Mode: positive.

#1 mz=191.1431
81.070:8 [C6H9+]
91.055:7 [C7H7+]
93.070:13 [C7H9+ (C6H10O lost)]
95.050:8 [C6H7O+ (C7H12 lost)]
95.086:8 [C7H11+ (C6H8O lost)]
99.045:7
105.034:17 [C7H5O+ (C6H14 lost)]
105.070:23 [C8H9+ (C5H10O lost)]
105.963:13
107.086:13 [C8H11+ (C5H8O lost)]
107.960:6
119.086:11 [C9H11+ (C4H8O lost)]
121.101:11 [C9H13+ (C4H6O lost)]
128.019:36
131.086:21 [C10H11+ (C3H8O lost)]
133.065:5 [C9H9O+ (C4H10 lost)]
133.101:100 [C10H13+ (C3H6O lost)]
134.104:7
135.080:17 [C9H11O+ (C4H8 lost)]
145.101:16 [C11H13+ (C2H6O lost)]
147.117:14 [C11H15+ (C2H4O lost)]
149.096:11 [C10H13O+ (C3H6 lost)]
149.133:11 [C11H17+ (C2H2O lost)]
167.977:6
173.132:28 [C13H17+ (H2O lost)]
174.136:6
175.112:7 [C12H15O+ (CH4 lost)]
191.143:15 [precursor]
What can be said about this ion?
Ion formula C13H19O+; adduct and structure open. Confidence 1.00. It comes off at 2.7 min.

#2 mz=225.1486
71.050:20 [C4H7O+]
81.070:9 [C6H9+]
85.065:9 [C5H9O+]
93.070:12 [C7H9+]
95.086:12 [C7H11+]
97.065:8 [C6H9O+]
99.045:35 [C5H7O2+]
99.081:10 [C6H11O+]
107.086:13 [C8H11+]
109.065:9 [C7H9O+]
109.102:22 [C8H13+]
119.086:9 [C9H11+]
121.101:13 [C9H13+]
123.081:17 [C8H11O+]
125.096:9 [C8H13O+]
127.076:9 [C7H11O2+ (C6H10O lost)]
137.096:25 [C9H13O+ (C4H8O2 lost)]
139.112:8 [C9H15O+ (C4H6O2 lost)]
147.117:10 [C11H15+ (C2H6O3 lost)]
149.096:31 [C10H13O+ (C3H8O2 lost)]
151.112:9 [C10H15O+ (C3H6O2 lost)]
165.127:13 [C11H17O+ (C2H4O2 lost)]
167.107:17 [C10H15O2+ (C3H6O lost)]
189.127:12 [C13H17O+ (2 H2O lost)]
207.138:100 [C13H19O2+ (H2O lost)]
208.141:18
209.154:8
225.149:8 [precursor]
Which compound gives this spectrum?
Ion formula C13H21O3+; adduct and structure open. Confidence 1.00. It comes off at 3.0 min.

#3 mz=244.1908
71.050:4
81.071:5 [C6H9+]
86.097:6 [C5H12N+]
93.070:3
95.086:5 [C7H11+]
97.065:3
101.060:3
107.086:4
109.065:6 [C7H9O+]
119.086:3
121.102:4
123.081:4 [C8H11O+]
125.096:4
133.101:6 [C10H13+]
142.123:7 [C8H16NO+]
149.096:3
151.112:5 [C10H15O+ (C3H11NO2 lost)]
167.107:4
169.086:10
173.133:3
183.102:7
191.107:3
191.143:4
193.123:3
198.185:100 [C12H24NO+ (CH2O2 lost)]
199.189:13
209.154:9 [C13H21O2+ (H2O + NH3 lost)]
244.191:11 [precursor]
Identity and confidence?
Ion formula C13H26NO3+; adduct and structure open. Confidence 0.99. It comes off at 3.0 min.

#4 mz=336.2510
51.912:5
60.964:5
61.889:4
63.969:5
65.091:5
80.949:12
82.945:6
93.070:12 [C7H9+]
95.086:10 [C7H11+]
101.060:36 [C5H9O2+]
107.086:8 [C8H11+]
109.065:8 [C7H9O+]
195.877:6
253.214:6 [C14H30NaO2+ (C4H5NO lost)]
336.251:100 [precursor]
Best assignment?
Ion formula C18H35NNaO3+; adduct and structure open. Another ion of the same compound would help confirm this. Confidence 0.98. It comes off at 4.1 min.

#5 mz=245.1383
67.055:10 [C5H7+]
69.071:10 [C5H9+]
79.055:17 [C6H7+]
81.070:16 [C6H9+]
93.070:21 [C7H9+]
95.086:12 [C7H11+]
107.086:13 [C8H11+]
109.065:12 [C7H9O+]
109.102:6 [C8H13+]
111.117:15 [C8H15+]
113.060:9 [C6H9O2+]
119.086:11 [C9H11+]
121.101:88 [C9H13+]
124.087:29
135.117:28 [C10H15+]
139.112:40 [C9H15O+]
145.101:24 [C11H13+]
149.096:8 [C10H13O+ (C2H8O4 lost)]
163.112:51 [C11H15O+ (CH6O4 lost)]
167.107:7 [C10H15O2+ (C2H6O3 lost)]
169.086:9 [C9H13O3+ (C3H8O2 lost)]
173.096:7 [C12H13O+ (H8O4 lost)]
181.122:17 [C11H17O2+ (CH2O2 + H2O lost)]
185.117:27 [C10H17O3+ (C2H4O2 lost)]
209.117:9 [C12H17O3+ (2 H2O lost)]
227.128:40 [C12H19O4+ (H2O lost)]
228.131:7
245.138:100 [precursor]
What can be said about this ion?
Ion C12H21O5+, likely [M+H]+ of C12H20O5; structure open. Confidence 0.93. It comes off at 3.1 min.
Structure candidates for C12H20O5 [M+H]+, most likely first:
  Pandangolide 1a, CC1CCCCCC(O)C(=O)C(O)CC(=O)O1, p=9%
  6-[5-(carboxymethyl)oxolan-2-yl]hexanoic acid, O=C(O)CCCCCC1CCC(CC(=O)O)O1, p=5%
  O=C(O)CCCCCCCC1OC(=O)CC1O, p=3%
  none of these, p=83%

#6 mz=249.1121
128.062:3 [C10H8+•]
129.070:10 [C10H9+]
131.086:15 [C10H11+]
132.089:2
133.065:2 [C9H9O+]
141.070:3 [C11H9+]
143.086:3 [C11H11+]
144.057:3
145.065:4 [C10H9O+]
157.065:7 [C11H9O+ (C3H8O3 lost)]
159.080:29 [C11H11O+ (C3H6O3 lost)]
160.084:4
161.096:8 [C11H13O+ (C3H4O3 lost)]
170.073:3
171.081:6 [C12H11O+ (C2H6O3 lost)]
173.060:3 [C11H9O2+ (C3H8O2 lost)]
175.076:2 [C11H11O2+ (C3H6O2 lost)]
187.075:19 [C12H11O2+ (C2H6O2 lost)]
188.078:2
189.091:12 [C12H13O2+ (C2H4O2 lost)]
199.076:3 [C13H11O2+ (CH6O2 lost)]
203.070:2 [C12H11O3+ (C2H6O lost)]
204.078:11 [C12H12O3+•]
216.078:4 [C13H12O3+•]
219.102:3 [C13H15O3+ (CH2O lost)]
221.117:4 [C13H17O3+ (CO lost)]
231.102:8 [C14H15O3+ (H2O lost)]
249.112:100 [precursor]
Best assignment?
Ion formula C14H17O4+; adduct and structure open. Confidence 1.00. It comes off at 2.6 min.

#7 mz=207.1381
71.050:11 [C4H7O+]
81.071:6 [C6H9+]
84.960:40
93.070:15 [C7H9+]
99.045:35 [C5H7O2+]
102.971:7
105.070:8 [C8H9+]
107.086:14 [C8H11+]
109.065:9 [C7H9O+ (C6H10O lost)]
119.086:7 [C9H11+ (C4H8O2 lost)]
121.065:9 [C8H9O+ (C5H10O lost)]
121.102:11 [C9H13+ (C4H6O2 lost)]
123.081:12 [C8H11O+ (C5H8O lost)]
125.986:12
131.086:9 [C10H11+ (C3H8O2 lost)]
133.101:16 [C10H13+ (C3H6O2 lost)]
135.081:8 [C9H11O+ (C4H8O lost)]
143.997:17
147.117:8 [C11H15+ (C2H4O2 lost)]
149.060:7 [C9H9O2+ (C4H10 lost)]
149.096:49 [C10H13O+ (C3H6O lost)]
151.112:6 [C10H15O+ (C3H4O lost)]
153.091:12 [C9H13O2+ (C4H6 lost)]
165.127:5 [C11H17O+ (C2H2O lost)]
173.133:7
189.127:16 [C13H17O+ (H2O lost)]
191.143:6
207.138:100 [precursor]
Which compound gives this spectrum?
Ion formula C13H19O2+; adduct and structure open. Confidence 1.00. It comes off at 3.0 min.

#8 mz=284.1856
75.970:6
76.073:6
80.948:17
81.070:9 [C6H9+]
93.071:7 [C7H9+]
95.086:8 [C7H11+]
107.086:6 [C8H11+]
109.102:9 [C8H13+]
111.081:8 [C7H11O+]
121.102:19 [C9H13+]
123.081:8 [C8H11O+]
125.096:11 [C8H13O+]
130.922:6
133.102:6 [C10H13+]
135.117:6 [C10H15+]
149.143:6
154.123:11 [C9H16NO+]
160.100:6
163.076:11
163.112:8 [C11H15O+]
164.930:11
184.191:6
191.107:7 [C12H15O2+ (C3H11NO2 lost)]
194.154:17 [C12H20NO+ (C3H6O3 lost)]
222.149:100 [C13H20NO2+ (C2H6O2 lost)]
240.159:81 [C13H22NO3+ (C2H4O lost)]
249.148:12 [C15H21O3+ (H2O + NH3 lost)]
249.185:10
Which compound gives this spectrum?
Ion formula C15H26NO4+; adduct and structure open. Confidence 0.99. It comes off at 4.0 min.

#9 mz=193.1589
58.066:7
67.055:7 [C5H7+]
81.071:13 [C6H9+]
89.060:14
91.055:7 [C7H7+]
93.070:65 [C7H9+]
95.086:21 [C7H11+ (C6H10O lost)]
105.071:7 [C8H9+ (C5H12O lost)]
107.086:47 [C8H11+ (C5H10O lost)]
107.960:22
109.065:9 [C7H9O+ (C6H12 lost)]
109.959:18
119.049:19
119.086:19 [C9H11+ (C4H10O lost)]
124.076:9
128.019:9
129.020:15
130.017:26
133.086:9
133.102:18 [C10H13+ (C3H8O lost)]
135.044:48
135.117:100 [C10H15+ (C3H6O lost)]
136.120:8
137.096:7 [C9H13O+ (C4H8 lost)]
149.060:10
151.949:8
170.973:7
175.148:20 [C13H19+ (H2O lost)]
Annotation?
Ion formula C13H21O+; adduct and structure open. Confidence 0.99. It comes off at 4.0 min.
Structure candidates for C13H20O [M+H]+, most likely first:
  Ionone, CC(=O)C=CC1C(C)=CCCC1(C)C, p=25%
  4-(6,6-dimethyl-2-bicyclo[3.1.1]hept-2-enyl)butan-2-one, CC(=O)CCC1=CCC2CC1C2(C)C, p=15%
  beta-ionone, CC(=O)C=CC1=C(C)CCCC1(C)C, p=12%
  .beta.-Pinene, 3-(acetylmethyl)-, C=C1C(CC(C)=O)CC2CC1C2(C)C, p=4%
  Myrac aldehyde, CC(C)=CCCC1=CCC(C=O)CC1, p=4%
  none of these, p=40%

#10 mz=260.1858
81.034:30 [C5H5O+]
81.071:17 [C6H9+]
83.050:25 [C5H7O+]
85.029:19 [C4H5O2+]
93.070:16 [C7H9+]
95.050:17 [C6H7O+]
95.086:20 [C7H11+]
97.065:18 [C6H9O+]
98.985:17
99.045:31 [C5H7O2+]
101.060:25 [C5H9O2+]
107.086:33 [C8H11+]
111.081:14 [C7H11O+]
121.101:15 [C9H13+]
123.081:13 [C8H11O+]
125.096:58 [C8H13O+]
127.076:93 [C7H11O2+]
139.112:42 [C9H15O+]
147.117:14 [C11H15+]
149.096:98 [C10H13O+]
150.099:14
167.107:100 [C10H15O2+ (C3H11NO2 lost)]
168.110:13
189.127:14 [C13H17O+ (H9NO3 lost)]
207.138:75 [C13H19O2+ (2 H2O + NH3 lost)]
208.141:13
225.149:49 [C13H21O3+ (H2O + NH3 lost)]
227.128:17
Best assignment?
Ion C13H26NO4+, likely [M+NH4]+ of C13H22O4; structure open. Confidence 0.97. It comes off at 2.7 min.

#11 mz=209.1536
71.050:53 [C4H7O+]
81.071:37 [C6H9+]
83.050:29 [C5H7O+]
93.070:66 [C7H9+]
95.050:33 [C6H7O+]
95.086:44 [C7H11+]
99.045:93 [C5H7O2+]
105.034:33 [C7H5O+]
105.070:56 [C8H9+]
107.086:71 [C8H11+]
109.065:34 [C7H9O+]
109.102:64 [C8H13+]
111.081:42 [C7H11O+ (C6H10O lost)]
119.086:30 [C9H11+ (C4H10O2 lost)]
121.101:54 [C9H13+ (C4H8O2 lost)]
123.081:88 [C8H11O+ (C5H10O lost)]
131.086:29 [C10H11+ (C3H10O2 lost)]
133.101:100 [C10H13+ (C3H8O2 lost)]
135.081:52 [C9H11O+ (C4H10O lost)]
135.117:36 [C10H15+ (C3H6O2 lost)]
137.096:42 [C9H13O+ (C4H8O lost)]
149.060:73
149.096:58 [C10H13O+ (C3H8O lost)]
151.112:92 [C10H15O+ (C3H6O lost)]
153.091:48 [C9H13O2+ (C4H8 lost)]
163.112:27 [C11H15O+ (C2H6O lost)]
173.133:37 [C13H17+ (2 H2O lost)]
209.153:42 [precursor]
What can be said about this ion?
Ion formula C13H21O2+; adduct and structure open. Confidence 1.00. It comes off at 2.9 min.

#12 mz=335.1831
62.983:2
81.071:2 [C6H9+]
85.065:3 [C5H9O+]
93.070:4 [C7H9+]
95.050:3 [C6H7O+]
95.086:3 [C7H11+]
97.065:4 [C6H9O+]
99.044:8 [C5H7O2+]
107.086:3 [C8H11+]
109.065:4 [C7H9O+]
113.060:2 [C6H9O2+]
121.102:3 [C9H13+]
123.081:4 [C8H11O+]
125.096:3 [C8H13O+]
135.081:3 [C9H11O+]
147.117:3 [C11H15+]
149.096:3 [C10H13O+]
151.112:3 [C10H15O+]
155.106:3 [C9H15O2+]
164.930:3
165.091:8 [C10H13O2+]
165.127:2 [C11H17O+]
176.071:5
192.939:2
205.081:4
221.079:4 [C10H14NaO4+]
237.111:2 [C11H18NaO4+ (C6H10O lost)]
335.183:100 [precursor]
Annotation?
Ion formula C17H28NaO5+; adduct and structure open. Another ion of the same compound would help confirm this. Confidence 0.93. It comes off at 3.3 min.

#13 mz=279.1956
71.050:17 [C4H7O+]
81.071:20 [C6H9+]
95.086:12 [C7H11+]
105.070:14 [C8H9+]
107.086:22 [C8H11+]
109.065:100 [C7H9O+]
109.101:9 [C8H13+]
110.069:11
111.081:12 [C7H11O+]
119.086:12 [C9H11+]
121.102:11 [C9H13+]
123.081:11 [C8H11O+]
125.096:17 [C8H13O+]
127.112:46 [C8H15O+]
133.101:13 [C10H13+]
135.081:10 [C9H11O+]
147.117:9 [C11H15+]
149.023:13
155.107:23 [C9H15O2+]
157.101:12
163.112:9 [C11H15O+]
175.112:31 [C12H15O+]
175.148:17 [C13H19+]
193.123:9 [C12H17O2+ (C5H10O lost)]
193.159:16 [C13H21O+ (C4H6O2 lost)]
219.057:15
261.185:10 [C17H25O2+ (H2O lost)]
263.164:9
What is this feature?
Ion formula C17H27O3+; adduct and structure open. Confidence 0.98. It comes off at 3.5 min.

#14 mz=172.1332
55.055:4
67.055:55 [C5H7+]
71.050:4
72.081:6
81.070:5 [C6H9+ (C3H9NO2 lost)]
83.086:4 [C6H11+ (C3H7NO2 lost)]
85.065:3
86.097:7
89.940:4
93.070:5 [C7H9+ (C2H9NO2 lost)]
95.086:17 [C7H11+ (C2H7NO2 lost)]
100.113:51
101.116:6
107.951:3
109.102:100 [C8H13+ (CH5NO2 lost)]
110.105:10
111.081:5 [C7H11O+ (C2H7NO lost)]
113.096:4
113.108:9
119.086:9 [C9H11+ (2 H2O + NH3 lost)]
128.144:10
130.967:14
137.096:7 [C9H13O+ (H2O + NH3 lost)]
142.147:28
143.150:6
148.977:15
150.014:4
155.107:16 [C9H15O2+ (NH3 lost)]
What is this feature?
Ion formula C9H18NO2+; adduct and structure open. Confidence 1.00. It comes off at 2.9 min.

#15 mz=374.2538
71.050:28 [C4H7O+]
74.097:29
85.065:27 [C5H9O+]
93.070:29 [C7H9+]
95.086:34 [C7H11+]
99.045:86 [C5H7O2+]
107.086:86 [C8H11+]
109.065:28 [C7H9O+]
111.081:37 [C7H11O+]
123.081:38 [C8H11O+]
125.096:100 [C8H13O+]
127.076:33 [C7H11O2+]
127.112:50 [C8H15O+]
133.101:38 [C10H13+]
135.081:27 [C9H11O+]
143.107:57 [C8H15O2+]
149.096:32 [C10H13O+]
153.091:48 [C9H13O2+]
155.107:45 [C9H15O2+]
188.071:35 [C11H10NO2+]
193.123:27 [C12H17O2+]
193.159:29 [C13H21O+]
211.133:80 [C12H19O3+]
275.201:52 [C18H27O2+ (CH9NO4 lost)]
293.175:35 [C17H25O4+ (C2H11NO2 lost)]
293.212:34 [C18H29O3+ (CH7NO3 lost)]
311.185:47 [C17H27O5+ (C2H9NO lost)]
311.222:26 [C18H31O4+ (CH5NO2 lost)]
What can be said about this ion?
Ion formula C19H36NO6+; adduct and structure open. Confidence 0.93. It comes off at 3.3 min.

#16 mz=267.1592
81.071:10 [C6H9+]
93.070:11 [C7H9+]
95.086:12 [C7H11+]
97.065:6 [C6H9O+]
99.045:9 [C5H7O2+]
101.060:11 [C5H9O2+]
107.086:8 [C8H11+]
109.102:6 [C8H13+]
119.086:10 [C9H11+]
121.101:14 [C9H13+]
123.081:17 [C8H11O+]
125.060:13 [C7H9O2+]
137.096:17 [C9H13O+]
145.101:7 [C11H13+]
147.117:7 [C11H15+]
149.060:9 [C9H9O2+]
163.112:7 [C11H15O+]
165.091:41 [C10H13O2+]
166.094:7
171.117:10 [C13H15+ (C2H8O4 lost)]
183.102:100 [C10H15O3+ (C5H8O lost)]
184.105:17
189.127:12 [C13H17O+ (C2H6O3 lost)]
191.107:13 [C12H15O2+ (C3H8O2 lost)]
209.117:9 [C12H17O3+ (C3H6O lost)]
231.138:7 [C15H19O2+ (2 H2O lost)]
249.149:14 [C15H21O3+ (H2O lost)]
267.157:14 [precursor]
Best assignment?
Ion formula C15H23O4+; adduct and structure open. Confidence 1.00. It comes off at 3.6 min.

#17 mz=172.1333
55.055:2
59.050:4
67.055:56 [C5H7+]
68.058:3
71.050:3
81.070:5 [C6H9+ (C3H9NO2 lost)]
83.086:6 [C6H11+ (C3H7NO2 lost)]
85.065:2
91.055:3
93.070:3
95.086:6 [C7H11+ (C2H7NO2 lost)]
100.113:14
109.102:100 [C8H13+ (CH5NO2 lost)]
110.105:10
111.081:5 [C7H11O+ (C2H7NO lost)]
113.108:2
119.086:8 [C9H11+ (2 H2O + NH3 lost)]
128.144:2
130.967:5
137.096:6 [C9H13O+ (H2O + NH3 lost)]
142.146:7
148.977:6
155.107:18 [C9H15O2+ (NH3 lost)]
172.133:2 [precursor]
What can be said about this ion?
Ion C9H18NO2+, likely [M+NH4]+ of C9H14O2; structure open. Confidence 0.90. It comes off at 2.7 min.

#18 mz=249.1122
128.062:2
129.070:8 [C10H9+]
131.086:14 [C10H11+]
132.089:2
133.065:2 [C9H9O+]
133.101:2 [C10H13+]
141.070:3 [C11H9+]
143.086:3 [C11H11+]
144.057:3
145.065:4 [C10H9O+]
153.070:2 [C12H9+ (C2H8O4 lost)]
157.065:5 [C11H9O+ (C3H8O3 lost)]
159.080:27 [C11H11O+ (C3H6O3 lost)]
160.084:3
161.096:7 [C11H13O+ (C3H4O3 lost)]
170.073:3 [C12H10O+•]
171.081:5 [C12H11O+ (C2H6O3 lost)]
173.060:2 [C11H9O2+ (C3H8O2 lost)]
187.075:19 [C12H11O2+ (C2H6O2 lost)]
188.078:3
189.091:10 [C12H13O2+ (C2H4O2 lost)]
199.076:3 [C13H11O2+ (CH6O2 lost)]
204.078:11 [C12H12O3+•]
216.078:3 [C13H12O3+•]
219.102:2 [C13H15O3+ (CH2O lost)]
221.117:3 [C13H17O3+ (CO lost)]
231.102:8 [C14H15O3+ (H2O lost)]
249.112:100 [precursor]
Annotation?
Ion formula C14H17O4+; adduct and structure open. Confidence 1.00. It comes off at 2.8 min.

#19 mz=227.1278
81.070:5 [C6H9+]
93.070:5 [C7H9+]
95.050:100 [C6H7O+]
96.053:4
97.102:4 [C7H13+]
99.044:5 [C5H7O2+]
105.034:16 [C7H5O+]
107.086:6 [C8H11+]
109.065:4 [C7H9O+]
109.102:13 [C8H13+]
111.044:4 [C6H7O2+]
119.086:4
121.101:5 [C9H13+]
123.081:9 [C8H11O+]
125.096:10 [C8H13O+]
127.076:4 [C7H11O2+]
127.112:4
133.101:9 [C10H13+ (C2H6O4 lost)]
149.060:67 [C9H9O2+ (C3H10O2 lost)]
149.133:3
150.063:5
151.112:8 [C10H15O+ (C2H4O3 lost)]
153.091:5 [C9H13O2+ (C3H6O2 lost)]
163.112:4 [C11H15O+ (CH2O2 + H2O lost)]
163.940:4
175.112:6
193.122:4
209.154:8
Annotation?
Ion formula C12H19O4+; adduct and structure open. Confidence 0.99. It comes off at 3.3 min.

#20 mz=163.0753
57.071:3
61.970:3
62.983:10
82.014:4
83.061:6
96.962:4
100.025:20
105.034:100 [C7H5O+ (C3H6O lost)]
107.086:7 [C8H11+ (C2O2 lost)]
113.964:6
116.966:4
118.035:5
121.102:4
123.081:5
139.982:8
140.030:11
148.087:3
163.075:34 [precursor]
What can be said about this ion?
Ion formula C10H11O2+; adduct and structure open. Confidence 0.94. It comes off at 4.3 min.

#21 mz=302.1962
86.097:7
93.070:5 [C7H9+]
95.086:6 [C7H11+]
99.044:13 [C5H7O2+]
101.060:7 [C5H9O2+]
107.086:6 [C8H11+]
109.065:5 [C7H9O+]
121.101:9 [C9H13+]
123.081:10 [C8H11O+]
132.102:6
139.112:5 [C9H15O+]
141.091:5 [C8H13O2+]
145.101:5 [C11H13+]
149.096:8 [C10H13O+]
151.112:5 [C10H15O+]
163.112:7 [C11H15O+]
167.107:18 [C10H15O2+]
189.128:5 [C13H17O+]
191.107:10 [C12H15O2+]
207.138:7 [C13H19O2+ (C2H9NO3 lost)]
209.117:87 [C12H17O3+ (C3H11NO2 lost)]
210.121:12
231.138:8 [C15H19O2+ (H9NO3 lost)]
249.148:28 [C15H21O3+ (2 H2O + NH3 lost)]
250.152:5
251.164:10
267.159:100 [C15H23O4+ (H2O + NH3 lost)]
268.162:21
Which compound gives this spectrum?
Ion C15H28NO5+, likely [M+NH4]+ of C15H24O5; structure open. Confidence 0.98. It comes off at 3.0 min.

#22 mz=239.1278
57.034:5 [C3H5O+]
59.050:88 [C3H7O+]
60.053:3
105.034:100 [C7H5O+]
106.037:8
117.091:3
123.044:3
163.075:86 [C10H11O2+ (C3H8O2 lost)]
164.079:11
What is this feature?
Ion C13H19O4+, likely [M+H]+ of C13H18O4; structure open. Confidence 0.99. It comes off at 3.9 min.
Structure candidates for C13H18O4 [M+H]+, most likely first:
  1-(1-hydroxypropan-2-yloxy)propan-2-yl benzoate, CC(CO)OCC(C)OC(=O)c1ccccc1, p=5%
  3-(3-hydroxypropoxy)propyl benzoate, O=C(OCCCOCCCO)c1ccccc1, p=4%
  1-(2-hydroxypropoxy)propan-2-yl benzoate, CC(O)COCC(C)OC(=O)c1ccccc1, p=3%
  none of these, p=88%

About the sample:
Source: Homo sapiens
Acquired on: Q Exactive
Study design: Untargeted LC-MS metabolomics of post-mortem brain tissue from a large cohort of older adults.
Material: brain tissue
Dataset: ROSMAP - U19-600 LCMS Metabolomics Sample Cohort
Tags: brain
Accession: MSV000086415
